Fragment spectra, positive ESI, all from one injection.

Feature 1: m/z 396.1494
> mz 55.0180; rel 16; id C3H3O+
> mz 60.0446; rel 7; id C2H6NO+
> mz 85.0285; rel 5; id C4H5O2+
> mz 90.0549; rel 40; id C3H8NO2+
> mz 97.0281; rel 4; id C5H5O2+
> mz 116.0342; rel 14; id C4H6NO3+
> mz 139.0390; rel 32; id C7H7O3+
> mz 141.0181; rel 19; id C6H5O4+
> mz 142.0868; rel 5; id C7H12NO2+
> mz 148.0965; rel 6; id C6H14NO3+
> mz 159.0282; rel 5; id C6H7O5+
> mz 174.1120; rel 6; id C8H16NO3+
> mz 184.0969; rel 29; id C9H14NO3+
> mz 202.1071; rel 83; id C9H16NO4+
> mz 213.0393; rel 11; id C9H9O6+
> mz 219.0500; rel 14; id C8H11O7+
> mz 220.1176; rel 100; id C9H18NO5+
> mz 231.0497; rel 81; id C9H11O7+
> mz 248.0762; rel 26; id C9H14NO7+
> mz 266.0869; rel 5; id C9H16NO8+
> mz 313.1804; rel 5
> mz 331.1893; rel 11
> mz 342.2066; rel 9
> mz 343.1905; rel 10
> mz 360.1291; rel 14; id C15H22NO9+ loss of 2 H2O
> mz 360.2175; rel 13
> mz 378.1381; rel 60; id C15H24NO10+ loss of H2O
> mz 378.2242; rel 5
Annotation: C15H26NO11+; most likely C15H25NO11 as [M+H]+. No structure assigned. Class: Organooxygen compounds. Confidence 0.97. Eluted at 440 s.

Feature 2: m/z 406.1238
> mz 303.0963; rel 5; id C15H15N2O5+
> mz 310.0818; rel 7; id C16H12N3O4+ loss of C2H8O4
> mz 311.0656; rel 14; id C16H11N2O5+ loss of C2H9NO3
> mz 328.0909; rel 10; id C13H16N2O8+•
> mz 329.0757; rel 55; id C16H13N2O6+ loss of C2H7NO2
> mz 344.1216; rel 4
> mz 346.0912; rel 9; id C17H16NO7+ loss of CH4N2O
> mz 353.0752; rel 7; id C18H13N2O6+ loss of 2 H2O + NH3
> mz 361.1013; rel 5; id C17H17N2O7+ loss of CH3NO
> mz 370.1015; rel 10; id C18H16N3O6+ loss of 2 H2O
> mz 371.0863; rel 25; id C18H15N2O7+ loss of H2O + NH3
> mz 388.1127; rel 99; id C18H18N3O7+ loss of H2O
> mz 389.0974; rel 39; id C18H17N2O8+ loss of NH3
> mz 406.1231; rel 100; id C18H20N3O8+ precursor
Annotation: C18H20N3O8+ fits the precursor and fragments; [M+H]+ of C18H19N3O8. Structure not assigned. Eluted at 441 s.

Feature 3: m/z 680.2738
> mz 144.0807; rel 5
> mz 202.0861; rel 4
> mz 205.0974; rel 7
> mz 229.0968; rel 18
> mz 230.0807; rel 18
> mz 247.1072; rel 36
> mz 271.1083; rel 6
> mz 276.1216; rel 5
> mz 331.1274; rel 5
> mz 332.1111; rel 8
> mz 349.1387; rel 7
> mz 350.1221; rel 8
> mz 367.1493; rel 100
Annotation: No confident match or formula. Eluted at 442 s.

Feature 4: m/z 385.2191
> mz 70.0651; rel 17; id C4H8N+
> mz 86.0601; rel 2; id C4H8NO+
> mz 105.0696; rel 1; id C8H9+
> mz 112.0868; rel 4; id C5H10N3+
> mz 114.0548; rel 8; id C5H8NO2+
> mz 115.0864; rel 6; id C5H11N2O+
> mz 116.0705; rel 13; id C5H10NO2+
> mz 127.0498; rel 1; id C5H7N2O2+
> mz 140.0814; rel 1; id C6H10N3O+
> mz 155.0810; rel 1; id C7H11N2O2+
> mz 158.0924; rel 1; id C6H12N3O2+
> mz 159.1166; rel 1; id C12H15+
> mz 175.1193; rel 1; id C6H15N4O2+
> mz 184.0538; rel 1
> mz 189.1340; rel 1; id C7H17N4O2+
> mz 197.0916; rel 1; id C9H13N2O3+
> mz 211.1190; rel 1; id C9H15N4O2+
> mz 213.1230; rel 15; id C10H17N2O3+
> mz 224.1029; rel 2; id C10H14N3O3+
> mz 229.1176; rel 2; id C10H17N2O4+
> mz 242.1609; rel 3; id C10H20N5O2+
> mz 252.0974; rel 1; id C11H14N3O4+
> mz 253.1283; rel 2; id C11H17N4O3+
> mz 255.1446; rel 6; id C11H19N4O3+
> mz 270.1072; rel 2; id C11H16N3O5+
> mz 270.1555; rel 15; id C11H20N5O3+
> mz 272.1712; rel 1; id C11H22N5O3+
> mz 288.1659; rel 12; id C11H22N5O4+ loss of C5H7NO
> mz 309.0862; rel 1
> mz 325.1841; rel 1
> mz 326.1705; rel 2; id C15H24N3O5+ loss of CH5N3
> mz 339.1177; rel 1
> mz 367.1631; rel 1
> mz 367.2070; rel 1; id C16H27N6O4+ loss of H2O
> mz 367.3362; rel 3
> mz 385.2184; rel 100; id C16H29N6O5+ precursor
Annotation: C16H29N6O5+; most likely C16H28N6O5 as [M+H]+. No structure assigned. Class: Polypeptides. Confidence 0.99. Eluted at 442 s.

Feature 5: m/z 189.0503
> mz 56.0498; rel 20; id C3H6N+
> mz 58.0290; rel 68; id C2H4NO+
> mz 61.0285; rel 3; id C2H5O2+
> mz 100.0392; rel 47; id C4H6NO2+ loss of C2H3NO3
> mz 104.0341; rel 7; id C3H6NO3+ loss of C3H3NO2
> mz 118.0497; rel 42; id C4H8NO3+ loss of C2HNO2
> mz 129.0293; rel 13; id C4H5N2O3+ loss of C2H4O2
> mz 132.0290; rel 39; id C4H6NO4+ loss of C2H3NO
> mz 171.0398; rel 60; id C6H7N2O4+ loss of H2O
> mz 189.0504; rel 100; id C6H9N2O5+ precursor
Annotation: The ion is C6H9N2O5+. Confidence 1.00. Eluted at 443 s.

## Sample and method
Organism: Homo sapiens
Preparation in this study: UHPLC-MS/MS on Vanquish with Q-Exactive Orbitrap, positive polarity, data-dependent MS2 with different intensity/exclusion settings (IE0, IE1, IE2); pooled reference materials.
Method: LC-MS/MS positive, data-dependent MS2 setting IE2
Material: meconium
Project: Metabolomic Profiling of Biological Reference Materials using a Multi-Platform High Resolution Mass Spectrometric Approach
